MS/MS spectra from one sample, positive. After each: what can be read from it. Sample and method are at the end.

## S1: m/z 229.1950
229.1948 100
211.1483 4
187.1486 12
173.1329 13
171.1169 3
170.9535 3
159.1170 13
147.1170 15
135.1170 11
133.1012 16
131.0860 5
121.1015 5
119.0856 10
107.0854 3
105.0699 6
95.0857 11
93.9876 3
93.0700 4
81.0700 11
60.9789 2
Composition C17H25+; not identified further. Observed at 5.4 min.
Peak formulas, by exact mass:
m/z 229.1948 C17H25+ (precursor)
m/z 187.1486 C14H19+
m/z 173.1329 C13H17+
m/z 171.1169 C13H15+
m/z 159.1170 C12H15+
m/z 147.1170 C11H15+
m/z 135.1170 C10H15+
m/z 133.1012 C10H13+
m/z 131.0860 C10H11+
m/z 121.1015 C9H13+
m/z 119.0856 C9H11+
m/z 107.0854 C8H11+
m/z 105.0699 C8H9+
m/z 95.0857 C7H11+
m/z 93.0700 C7H9+
m/z 81.0700 C6H9+

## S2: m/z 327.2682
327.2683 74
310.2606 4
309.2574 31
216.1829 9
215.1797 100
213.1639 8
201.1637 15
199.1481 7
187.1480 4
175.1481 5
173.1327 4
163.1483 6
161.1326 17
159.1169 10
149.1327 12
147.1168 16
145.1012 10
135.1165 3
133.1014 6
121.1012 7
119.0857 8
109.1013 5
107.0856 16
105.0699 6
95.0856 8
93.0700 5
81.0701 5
Composition C23H35O+; not identified further. Observed at 5.1 min.
Possible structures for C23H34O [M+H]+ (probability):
C=C1C=CCC23CCC4C(CCC5CC(O)CCC54C)C2CCC13, p=0.07
C#CC(C)C1CCC2C3CC=C4CC(O)CCC4(C)C3CCC12C, p=0.06
CC1CC(O)CC2CCC3=C4CCC5CCCCC5C4=CCC3C12, p=0.03
other, p=0.84
Peak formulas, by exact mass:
m/z 327.2683 C23H35O+ (precursor)
m/z 309.2574 C23H33+
m/z 215.1797 C16H23+
m/z 213.1639 C16H21+
m/z 201.1637 C15H21+
m/z 199.1481 C15H19+
m/z 187.1480 C14H19+
m/z 175.1481 C13H19+
m/z 163.1483 C12H19+
m/z 161.1326 C12H17+
m/z 159.1169 C12H15+
m/z 149.1327 C11H17+
m/z 147.1168 C11H15+
m/z 145.1012 C11H13+
m/z 133.1014 C10H13+
m/z 121.1012 C9H13+
m/z 119.0857 C9H11+
m/z 109.1013 C8H13+
m/z 107.0856 C8H11+
m/z 105.0699 C8H9+
m/z 95.0856 C7H11+
m/z 93.0700 C7H9+
m/z 81.0701 C6H9+

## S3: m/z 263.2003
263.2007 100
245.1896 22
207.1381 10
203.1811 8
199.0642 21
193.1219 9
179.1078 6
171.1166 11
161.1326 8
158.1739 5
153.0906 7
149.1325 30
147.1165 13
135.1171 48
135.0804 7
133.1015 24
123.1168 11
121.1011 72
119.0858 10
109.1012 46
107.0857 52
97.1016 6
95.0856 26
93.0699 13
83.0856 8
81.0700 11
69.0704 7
Composition C17H27O2+; not identified further. Observed at 5.2 min.
Peak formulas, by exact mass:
m/z 263.2007 C17H27O2+ (precursor)
m/z 245.1896 C17H25O+
m/z 207.1381 C13H19O2+
m/z 193.1219 C12H17O2+
m/z 161.1326 C12H17+
m/z 153.0906 C9H13O2+
m/z 149.1325 C11H17+
m/z 147.1165 C11H15+
m/z 135.1171 C10H15+
m/z 135.0804 C9H11O+
m/z 133.1015 C10H13+
m/z 123.1168 C9H15+
m/z 121.1011 C9H13+
m/z 119.0858 C9H11+
m/z 109.1012 C8H13+
m/z 107.0857 C8H11+
m/z 97.1016 C7H13+
m/z 95.0856 C7H11+
m/z 93.0699 C7H9+
m/z 83.0856 C6H11+
m/z 81.0700 C6H9+
m/z 69.0704 C5H9+

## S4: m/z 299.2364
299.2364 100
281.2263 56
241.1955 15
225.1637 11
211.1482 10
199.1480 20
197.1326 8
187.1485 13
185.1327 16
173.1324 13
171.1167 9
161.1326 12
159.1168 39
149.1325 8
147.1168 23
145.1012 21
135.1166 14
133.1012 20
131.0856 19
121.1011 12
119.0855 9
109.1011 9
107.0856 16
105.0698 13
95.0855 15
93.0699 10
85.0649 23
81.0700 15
Composition C21H31O+; not identified further. Likely class: Steroids and steroid derivatives. Observed at 5.3 min.
Peak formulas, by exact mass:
m/z 299.2364 C21H31O+ (precursor)
m/z 281.2263 C21H29+
m/z 241.1955 C18H25+
m/z 225.1637 C17H21+
m/z 211.1482 C16H19+
m/z 199.1480 C15H19+
m/z 197.1326 C15H17+
m/z 187.1485 C14H19+
m/z 185.1327 C14H17+
m/z 173.1324 C13H17+
m/z 171.1167 C13H15+
m/z 161.1326 C12H17+
m/z 159.1168 C12H15+
m/z 149.1325 C11H17+
m/z 147.1168 C11H15+
m/z 145.1012 C11H13+
m/z 135.1166 C10H15+
m/z 133.1012 C10H13+
m/z 131.0856 C10H11+
m/z 121.1011 C9H13+
m/z 119.0855 C9H11+
m/z 109.1011 C8H13+
m/z 107.0856 C8H11+
m/z 105.0698 C8H9+
m/z 95.0855 C7H11+
m/z 93.0699 C7H9+
m/z 85.0649 C5H9O+
m/z 81.0700 C6H9+

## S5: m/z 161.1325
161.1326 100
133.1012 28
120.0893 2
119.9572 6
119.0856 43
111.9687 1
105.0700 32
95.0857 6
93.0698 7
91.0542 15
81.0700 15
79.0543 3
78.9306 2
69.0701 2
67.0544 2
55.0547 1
Composition C12H17+; not identified further. Observed at 5.4 min.
Peak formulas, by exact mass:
m/z 161.1326 C12H17+ (precursor)
m/z 133.1012 C10H13+
m/z 119.0856 C9H11+
m/z 105.0700 C8H9+
m/z 95.0857 C7H11+
m/z 93.0698 C7H9+
m/z 91.0542 C7H7+
m/z 81.0700 C6H9+
m/z 79.0543 C6H7+
m/z 69.0701 C5H9+
m/z 67.0544 C5H7+

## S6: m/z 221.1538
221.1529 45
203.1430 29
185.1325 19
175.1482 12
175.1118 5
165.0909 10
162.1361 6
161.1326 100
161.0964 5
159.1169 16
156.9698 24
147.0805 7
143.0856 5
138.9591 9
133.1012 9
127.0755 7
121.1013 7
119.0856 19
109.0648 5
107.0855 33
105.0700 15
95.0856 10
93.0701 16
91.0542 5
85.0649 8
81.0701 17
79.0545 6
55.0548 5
Composition C14H21O2+; not identified further. Observed at 5.2 min.
Peak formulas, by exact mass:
m/z 221.1529 C14H21O2+ (precursor)
m/z 203.1430 C14H19O+
m/z 185.1325 C14H17+
m/z 175.1482 C13H19+
m/z 175.1118 C12H15O+
m/z 165.0909 C10H13O2+
m/z 161.1326 C12H17+
m/z 161.0964 C11H13O+
m/z 159.1169 C12H15+
m/z 147.0805 C10H11O+
m/z 143.0856 C11H11+
m/z 133.1012 C10H13+
m/z 127.0755 C7H11O2+
m/z 121.1013 C9H13+
m/z 119.0856 C9H11+
m/z 109.0648 C7H9O+
m/z 107.0855 C8H11+
m/z 105.0700 C8H9+
m/z 95.0856 C7H11+
m/z 93.0701 C7H9+
m/z 91.0542 C7H7+
m/z 85.0649 C5H9O+
m/z 81.0701 C6H9+
m/z 79.0545 C6H7+
m/z 55.0548 C4H7+

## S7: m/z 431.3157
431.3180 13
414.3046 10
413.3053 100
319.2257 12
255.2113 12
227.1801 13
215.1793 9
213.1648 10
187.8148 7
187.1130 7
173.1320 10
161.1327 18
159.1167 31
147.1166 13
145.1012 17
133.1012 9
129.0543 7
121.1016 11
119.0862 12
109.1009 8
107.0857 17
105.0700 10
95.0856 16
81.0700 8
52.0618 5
Composition C27H43O4+; not identified further. Observed at 5.0 min.
Peak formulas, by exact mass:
m/z 431.3180 C27H43O4+ (precursor)
m/z 413.3053 C27H41O3+
m/z 319.2257 C20H31O3+
m/z 255.2113 C19H27+
m/z 227.1801 C17H23+
m/z 215.1793 C16H23+
m/z 213.1648 C16H21+
m/z 173.1320 C13H17+
m/z 161.1327 C12H17+
m/z 159.1167 C12H15+
m/z 147.1166 C11H15+
m/z 145.1012 C11H13+
m/z 133.1012 C10H13+
m/z 129.0543 C6H9O3+
m/z 121.1016 C9H13+
m/z 119.0862 C9H11+
m/z 109.1009 C8H13+
m/z 107.0857 C8H11+
m/z 105.0700 C8H9+
m/z 95.0856 C7H11+
m/z 81.0700 C6H9+

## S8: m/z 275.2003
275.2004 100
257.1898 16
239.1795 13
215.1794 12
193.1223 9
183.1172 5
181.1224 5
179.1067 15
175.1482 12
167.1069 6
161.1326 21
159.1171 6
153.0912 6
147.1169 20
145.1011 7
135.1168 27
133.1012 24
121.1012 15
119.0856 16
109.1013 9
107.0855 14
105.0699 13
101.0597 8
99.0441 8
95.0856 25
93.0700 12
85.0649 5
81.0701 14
Composition C18H27O2+; not identified further. Observed at 5.1 min.
Peak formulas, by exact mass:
m/z 275.2004 C18H27O2+ (precursor)
m/z 257.1898 C18H25O+
m/z 239.1795 C18H23+
m/z 215.1794 C16H23+
m/z 193.1223 C12H17O2+
m/z 181.1224 C11H17O2+
m/z 179.1067 C11H15O2+
m/z 175.1482 C13H19+
m/z 167.1069 C10H15O2+
m/z 161.1326 C12H17+
m/z 159.1171 C12H15+
m/z 153.0912 C9H13O2+
m/z 147.1169 C11H15+
m/z 145.1011 C11H13+
m/z 135.1168 C10H15+
m/z 133.1012 C10H13+
m/z 121.1012 C9H13+
m/z 119.0856 C9H11+
m/z 109.1013 C8H13+
m/z 107.0855 C8H11+
m/z 105.0699 C8H9+
m/z 101.0597 C5H9O2+
m/z 99.0441 C5H7O2+
m/z 95.0856 C7H11+
m/z 93.0700 C7H9+
m/z 85.0649 C5H9O+
m/z 81.0701 C6H9+

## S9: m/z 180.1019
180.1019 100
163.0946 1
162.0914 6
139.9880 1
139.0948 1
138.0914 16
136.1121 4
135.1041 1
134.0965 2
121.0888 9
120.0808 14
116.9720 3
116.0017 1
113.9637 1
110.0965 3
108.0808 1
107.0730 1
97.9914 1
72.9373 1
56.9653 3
Composition C10H14NO2+; not identified further. Observed at 5.1 min.
Peak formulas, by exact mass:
m/z 180.1019 C10H14NO2+ (precursor)
m/z 162.0914 C10H12NO+
m/z 138.0914 C8H12NO+
m/z 136.1121 C9H14N+
m/z 134.0965 C9H12N+
m/z 121.0888 C8H11N+•
m/z 120.0808 C8H10N+
m/z 110.0965 C7H12N+

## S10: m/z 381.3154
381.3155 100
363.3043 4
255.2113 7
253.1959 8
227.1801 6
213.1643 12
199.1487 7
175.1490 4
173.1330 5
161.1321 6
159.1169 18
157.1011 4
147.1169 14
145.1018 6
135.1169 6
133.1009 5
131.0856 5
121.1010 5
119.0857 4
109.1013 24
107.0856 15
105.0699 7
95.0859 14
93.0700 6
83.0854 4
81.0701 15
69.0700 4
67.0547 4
Composition C27H41O+; not identified further. Observed at 5.1 min.
Peak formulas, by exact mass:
m/z 381.3155 C27H41O+ (precursor)
m/z 363.3043 C27H39+
m/z 255.2113 C19H27+
m/z 253.1959 C19H25+
m/z 227.1801 C17H23+
m/z 213.1643 C16H21+
m/z 199.1487 C15H19+
m/z 175.1490 C13H19+
m/z 173.1330 C13H17+
m/z 161.1321 C12H17+
m/z 159.1169 C12H15+
m/z 157.1011 C12H13+
m/z 147.1169 C11H15+
m/z 145.1018 C11H13+
m/z 135.1169 C10H15+
m/z 133.1009 C10H13+
m/z 131.0856 C10H11+
m/z 121.1010 C9H13+
m/z 119.0857 C9H11+
m/z 109.1013 C8H13+
m/z 107.0856 C8H11+
m/z 105.0699 C8H9+
m/z 95.0859 C7H11+
m/z 93.0700 C7H9+
m/z 83.0854 C6H11+
m/z 81.0701 C6H9+
m/z 69.0700 C5H9+
m/z 67.0547 C5H7+

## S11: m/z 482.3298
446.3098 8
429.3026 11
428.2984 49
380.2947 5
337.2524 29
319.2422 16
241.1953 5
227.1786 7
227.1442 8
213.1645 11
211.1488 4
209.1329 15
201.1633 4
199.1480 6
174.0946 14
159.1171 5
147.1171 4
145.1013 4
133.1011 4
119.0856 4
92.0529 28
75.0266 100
Likely formula C27H47NO4S ([M+H]+, ion C27H48NO4S+). Observed at 5.1 min.
Possible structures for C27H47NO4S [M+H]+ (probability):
CSCCNC(=O)CCC(C)C1CCC2C3C(O)CC4CC(O)CCC4(C)C3CC(O)C12C, p=0.45
CSCCNC(=O)CCC(C)C1CCC2C3C(O)C(O)C4CC(O)CCC4(C)C3CCC12C, p=0.14
CSCCNC(=O)CCC(C)C1C(O)CC2C3C(O)CC4CC(O)CCC4(C)C3CCC21C (in silico), p=0.03
other, p=0.38
Peak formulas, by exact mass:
m/z 446.3098 C27H44NO2S+
m/z 428.2984 C27H42NOS+
m/z 380.2947 C26H38NO+
m/z 337.2524 C24H33O+
m/z 319.2422 C24H31+
m/z 241.1953 C18H25+
m/z 227.1786 C17H23+
m/z 213.1645 C16H21+
m/z 209.1329 C16H17+
m/z 201.1633 C15H21+
m/z 199.1480 C15H19+
m/z 174.0946 C8H16NOS+
m/z 159.1171 C12H15+
m/z 145.1013 C11H13+
m/z 119.0856 C9H11+
m/z 92.0529 C3H10NS+
m/z 75.0266 C3H7S+

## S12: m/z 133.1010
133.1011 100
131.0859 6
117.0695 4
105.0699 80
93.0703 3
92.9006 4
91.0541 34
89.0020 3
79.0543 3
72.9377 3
Composition C10H13+; not identified further. Observed at 5.2 min.
Peak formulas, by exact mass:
m/z 133.1011 C10H13+ (precursor)
m/z 117.0695 C9H9+
m/z 105.0699 C8H9+
m/z 93.0703 C7H9+
m/z 91.0541 C7H7+

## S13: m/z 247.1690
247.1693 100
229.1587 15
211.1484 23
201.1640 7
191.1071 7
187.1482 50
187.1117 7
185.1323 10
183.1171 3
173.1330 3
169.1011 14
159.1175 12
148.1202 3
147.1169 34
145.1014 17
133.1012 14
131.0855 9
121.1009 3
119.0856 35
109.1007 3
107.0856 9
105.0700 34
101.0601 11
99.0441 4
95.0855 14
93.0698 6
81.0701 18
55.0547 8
Composition C16H23O2+; not identified further. Observed at 5.1 min.
Peak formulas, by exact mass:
m/z 247.1693 C16H23O2+ (precursor)
m/z 229.1587 C16H21O+
m/z 211.1484 C16H19+
m/z 201.1640 C15H21+
m/z 191.1071 C12H15O2+
m/z 187.1482 C14H19+
m/z 187.1117 C13H15O+
m/z 185.1323 C14H17+
m/z 183.1171 C14H15+
m/z 173.1330 C13H17+
m/z 169.1011 C13H13+
m/z 159.1175 C12H15+
m/z 147.1169 C11H15+
m/z 145.1014 C11H13+
m/z 133.1012 C10H13+
m/z 131.0855 C10H11+
m/z 121.1009 C9H13+
m/z 119.0856 C9H11+
m/z 109.1007 C8H13+
m/z 107.0856 C8H11+
m/z 105.0700 C8H9+
m/z 101.0601 C5H9O2+
m/z 99.0441 C5H7O2+
m/z 95.0855 C7H11+
m/z 93.0698 C7H9+
m/z 81.0701 C6H9+
m/z 55.0547 C4H7+

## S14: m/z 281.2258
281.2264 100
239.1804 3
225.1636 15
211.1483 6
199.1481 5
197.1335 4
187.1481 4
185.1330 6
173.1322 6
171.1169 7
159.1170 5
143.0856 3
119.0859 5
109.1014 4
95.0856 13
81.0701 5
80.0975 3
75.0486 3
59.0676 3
Composition C21H29+; not identified further. Observed at 5.3 min.
Peak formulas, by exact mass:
m/z 281.2264 C21H29+ (precursor)
m/z 239.1804 C18H23+
m/z 225.1636 C17H21+
m/z 211.1483 C16H19+
m/z 199.1481 C15H19+
m/z 187.1481 C14H19+
m/z 185.1330 C14H17+
m/z 173.1322 C13H17+
m/z 171.1169 C13H15+
m/z 159.1170 C12H15+
m/z 143.0856 C11H11+
m/z 119.0859 C9H11+
m/z 109.1014 C8H13+
m/z 95.0856 C7H11+
m/z 81.0701 C6H9+

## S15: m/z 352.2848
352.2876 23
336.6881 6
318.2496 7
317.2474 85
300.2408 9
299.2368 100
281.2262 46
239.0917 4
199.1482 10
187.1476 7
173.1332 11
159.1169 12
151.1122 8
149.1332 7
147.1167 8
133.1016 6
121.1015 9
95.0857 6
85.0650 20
Composition C21H38NO3+; not identified further. Likely class: Steroids and steroid derivatives. Observed at 5.4 min.
Possible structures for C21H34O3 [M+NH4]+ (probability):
CC(=O)C1CCC2C3CC(O)C4CC(O)CCC4(C)C3CCC12C, p=0.43
5alpha-pregnan-3alpha,11beta-diol-20-one, CC(=O)C1CCC2C3CCC4CC(O)CCC4(C)C3C(O)CC12C, p=0.23
3alpha,12alpha-Dihydroxy-5beta-pregnan-20-one, CC(=O)C1CCC2C3CCC4CC(O)CCC4(C)C3CC(O)C12C, p=0.05
3beta,14beta-dihydroxy-5beta-pregnane-20-one, CC(=O)C1CCC2(O)C3CCC4CC(O)CCC4(C)C3CCC12C, p=0.03
CC(=O)C1CCC2C3C(O)CC4CC(O)CCC4(C)C3CCC12C, p=0.03
other, p=0.23
Peak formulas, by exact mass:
m/z 352.2876 C21H38NO3+ (precursor)
m/z 317.2474 C21H33O2+
m/z 299.2368 C21H31O+
m/z 281.2262 C21H29+
m/z 187.1476 C14H19+
m/z 173.1332 C13H17+
m/z 159.1169 C12H15+
m/z 151.1122 C10H15O+
m/z 149.1332 C11H17+
m/z 147.1167 C11H15+
m/z 133.1016 C10H13+
m/z 121.1015 C9H13+
m/z 95.0857 C7H11+
m/z 85.0650 C5H9O+

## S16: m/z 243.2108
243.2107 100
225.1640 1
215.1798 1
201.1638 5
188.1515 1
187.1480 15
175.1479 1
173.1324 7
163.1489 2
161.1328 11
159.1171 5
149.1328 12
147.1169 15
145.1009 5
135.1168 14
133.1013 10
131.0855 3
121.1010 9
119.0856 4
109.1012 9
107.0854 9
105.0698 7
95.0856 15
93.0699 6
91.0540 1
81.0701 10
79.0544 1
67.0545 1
Composition C18H27+; not identified further. Observed at 5.1 min.
Peak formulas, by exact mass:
m/z 243.2107 C18H27+ (precursor)
m/z 215.1798 C16H23+
m/z 201.1638 C15H21+
m/z 187.1480 C14H19+
m/z 175.1479 C13H19+
m/z 173.1324 C13H17+
m/z 163.1489 C12H19+
m/z 161.1328 C12H17+
m/z 159.1171 C12H15+
m/z 149.1328 C11H17+
m/z 147.1169 C11H15+
m/z 145.1009 C11H13+
m/z 135.1168 C10H15+
m/z 133.1013 C10H13+
m/z 131.0855 C10H11+
m/z 121.1010 C9H13+
m/z 119.0856 C9H11+
m/z 109.1012 C8H13+
m/z 107.0854 C8H11+
m/z 105.0698 C8H9+
m/z 95.0856 C7H11+
m/z 93.0699 C7H9+
m/z 91.0540 C7H7+
m/z 81.0701 C6H9+
m/z 79.0544 C6H7+
m/z 67.0545 C5H7+

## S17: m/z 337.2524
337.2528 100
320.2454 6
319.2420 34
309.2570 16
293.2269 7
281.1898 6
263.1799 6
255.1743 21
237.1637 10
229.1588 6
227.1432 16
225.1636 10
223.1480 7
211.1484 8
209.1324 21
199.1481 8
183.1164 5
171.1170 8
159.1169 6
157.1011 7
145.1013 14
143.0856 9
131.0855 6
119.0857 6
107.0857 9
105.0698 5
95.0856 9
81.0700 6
Composition C24H33O+; not identified further. Observed at 5.4 min.
Peak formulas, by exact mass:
m/z 337.2528 C24H33O+ (precursor)
m/z 319.2420 C24H31+
m/z 309.2570 C23H33+
m/z 293.2269 C22H29+
m/z 281.1898 C20H25O+
m/z 263.1799 C20H23+
m/z 255.1743 C18H23O+
m/z 237.1637 C18H21+
m/z 229.1588 C16H21O+
m/z 227.1432 C16H19O+
m/z 225.1636 C17H21+
m/z 223.1480 C17H19+
m/z 211.1484 C16H19+
m/z 209.1324 C16H17+
m/z 199.1481 C15H19+
m/z 183.1164 C14H15+
m/z 171.1170 C13H15+
m/z 159.1169 C12H15+
m/z 157.1011 C12H13+
m/z 145.1013 C11H13+
m/z 143.0856 C11H11+
m/z 131.0855 C10H11+
m/z 119.0857 C9H11+
m/z 107.0857 C8H11+
m/z 105.0698 C8H9+
m/z 95.0856 C7H11+
m/z 81.0700 C6H9+

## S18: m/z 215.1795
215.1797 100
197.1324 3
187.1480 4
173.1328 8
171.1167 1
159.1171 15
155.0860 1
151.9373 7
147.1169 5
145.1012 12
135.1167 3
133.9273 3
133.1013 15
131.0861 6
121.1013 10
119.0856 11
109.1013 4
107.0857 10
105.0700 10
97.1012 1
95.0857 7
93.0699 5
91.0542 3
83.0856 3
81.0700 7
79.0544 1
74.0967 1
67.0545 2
Composition C16H23+; not identified further. Observed at 5.1 min.
Peak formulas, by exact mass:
m/z 215.1797 C16H23+ (precursor)
m/z 187.1480 C14H19+
m/z 173.1328 C13H17+
m/z 171.1167 C13H15+
m/z 159.1171 C12H15+
m/z 147.1169 C11H15+
m/z 145.1012 C11H13+
m/z 135.1167 C10H15+
m/z 133.1013 C10H13+
m/z 131.0861 C10H11+
m/z 121.1013 C9H13+
m/z 119.0856 C9H11+
m/z 109.1013 C8H13+
m/z 107.0857 C8H11+
m/z 105.0700 C8H9+
m/z 97.1012 C7H13+
m/z 95.0857 C7H11+
m/z 93.0699 C7H9+
m/z 91.0542 C7H7+
m/z 83.0856 C6H11+
m/z 81.0700 C6H9+
m/z 79.0544 C6H7+
m/z 67.0545 C5H7+

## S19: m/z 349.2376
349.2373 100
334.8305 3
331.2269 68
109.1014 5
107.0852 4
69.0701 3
Composition C21H33O4+; not identified further. Observed at 5.2 min.
Peak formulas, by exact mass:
m/z 349.2373 C21H33O4+ (precursor)
m/z 331.2269 C21H31O3+
m/z 109.1014 C8H13+
m/z 107.0852 C8H11+

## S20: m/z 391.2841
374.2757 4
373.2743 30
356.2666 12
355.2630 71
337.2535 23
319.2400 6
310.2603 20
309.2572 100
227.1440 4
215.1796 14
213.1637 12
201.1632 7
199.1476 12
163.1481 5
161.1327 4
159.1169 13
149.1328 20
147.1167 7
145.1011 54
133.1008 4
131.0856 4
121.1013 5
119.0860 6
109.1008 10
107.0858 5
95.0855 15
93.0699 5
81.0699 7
Neutral formula C24H38O4 ([M+H]+); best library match 12-Ketolithocholic acid, SMILES CC(CCC(=O)O)C1CCC2C3CCC4CC(O)CCC4(C)C3CC(=O)C12C. Observed at 5.4 min.
Peak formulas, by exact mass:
m/z 373.2743 C24H37O3+
m/z 355.2630 C24H35O2+
m/z 337.2535 C24H33O+
m/z 309.2572 C23H33+
m/z 215.1796 C16H23+
m/z 213.1637 C16H21+
m/z 201.1632 C15H21+
m/z 199.1476 C15H19+
m/z 163.1481 C12H19+
m/z 161.1327 C12H17+
m/z 159.1169 C12H15+
m/z 149.1328 C11H17+
m/z 147.1167 C11H15+
m/z 145.1011 C11H13+
m/z 133.1008 C10H13+
m/z 131.0856 C10H11+
m/z 121.1013 C9H13+
m/z 119.0860 C9H11+
m/z 109.1008 C8H13+
m/z 107.0858 C8H11+
m/z 95.0855 C7H11+
m/z 93.0699 C7H9+
m/z 81.0699 C6H9+

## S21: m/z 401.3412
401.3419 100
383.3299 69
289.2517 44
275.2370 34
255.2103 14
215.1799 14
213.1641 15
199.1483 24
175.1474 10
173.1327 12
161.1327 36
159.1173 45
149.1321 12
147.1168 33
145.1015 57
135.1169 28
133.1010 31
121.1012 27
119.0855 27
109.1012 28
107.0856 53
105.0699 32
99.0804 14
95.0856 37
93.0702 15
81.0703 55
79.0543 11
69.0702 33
Composition C27H45O2+; not identified further. Observed at 5.4 min.
Peak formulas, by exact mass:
m/z 401.3419 C27H45O2+ (precursor)
m/z 383.3299 C27H43O+
m/z 289.2517 C20H33O+
m/z 275.2370 C19H31O+
m/z 255.2103 C19H27+
m/z 215.1799 C16H23+
m/z 213.1641 C16H21+
m/z 199.1483 C15H19+
m/z 175.1474 C13H19+
m/z 173.1327 C13H17+
m/z 161.1327 C12H17+
m/z 159.1173 C12H15+
m/z 149.1321 C11H17+
m/z 147.1168 C11H15+
m/z 145.1015 C11H13+
m/z 135.1169 C10H15+
m/z 133.1010 C10H13+
m/z 121.1012 C9H13+
m/z 119.0855 C9H11+
m/z 109.1012 C8H13+
m/z 107.0856 C8H11+
m/z 105.0699 C8H9+
m/z 99.0804 C6H11O+
m/z 95.0856 C7H11+
m/z 93.0702 C7H9+
m/z 81.0703 C6H9+
m/z 79.0543 C6H7+
m/z 69.0702 C5H9+

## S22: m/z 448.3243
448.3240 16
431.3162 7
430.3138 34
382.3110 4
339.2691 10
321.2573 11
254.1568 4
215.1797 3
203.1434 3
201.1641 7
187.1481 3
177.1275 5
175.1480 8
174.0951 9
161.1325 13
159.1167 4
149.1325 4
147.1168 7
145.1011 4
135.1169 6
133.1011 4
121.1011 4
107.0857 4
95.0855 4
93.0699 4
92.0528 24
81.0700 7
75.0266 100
Level 3: related to the [M+H-H2O]+ ion of Met-CDCA, CSCCC(NC(=O)CCC(C)C1CCC2C3C(O)CC4CC(O)CCC4(C)C3CCC12C)C(=O)O, with -C2H2O2 (-58.0055 Da). 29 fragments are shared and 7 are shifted. Ion formula C27H46NO2S+. Treat the relationship as a lead only. Observed at 5.3 min.
Peak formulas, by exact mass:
m/z 448.3240 C27H46NO2S+ (precursor)
m/z 430.3138 C27H44NOS+
m/z 382.3110 C26H40NO+
m/z 339.2691 C24H35O+
m/z 321.2573 C24H33+
m/z 254.1568 C14H24NOS+
m/z 215.1797 C16H23+
m/z 203.1434 C14H19O+
m/z 201.1641 C15H21+
m/z 177.1275 C12H17O+
m/z 175.1480 C13H19+
m/z 174.0951 C8H16NOS+
m/z 161.1325 C12H17+
m/z 159.1167 C12H15+
m/z 149.1325 C11H17+
m/z 147.1168 C11H15+
m/z 145.1011 C11H13+
m/z 135.1169 C10H15+
m/z 133.1011 C10H13+
m/z 121.1011 C9H13+
m/z 107.0857 C8H11+
m/z 95.0855 C7H11+
m/z 93.0699 C7H9+
m/z 92.0528 C3H10NS+
m/z 81.0700 C6H9+
m/z 75.0266 C3H7S+

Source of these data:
Organism or sample type: Rattus
Mass spectrometer: Q Exactive
Preparation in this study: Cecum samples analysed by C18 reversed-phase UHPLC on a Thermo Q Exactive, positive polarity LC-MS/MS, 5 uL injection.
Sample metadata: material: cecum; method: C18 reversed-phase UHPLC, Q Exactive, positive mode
Project: SEED - Rat Cecum
Keywords: SEED, CMI, rat, cecum
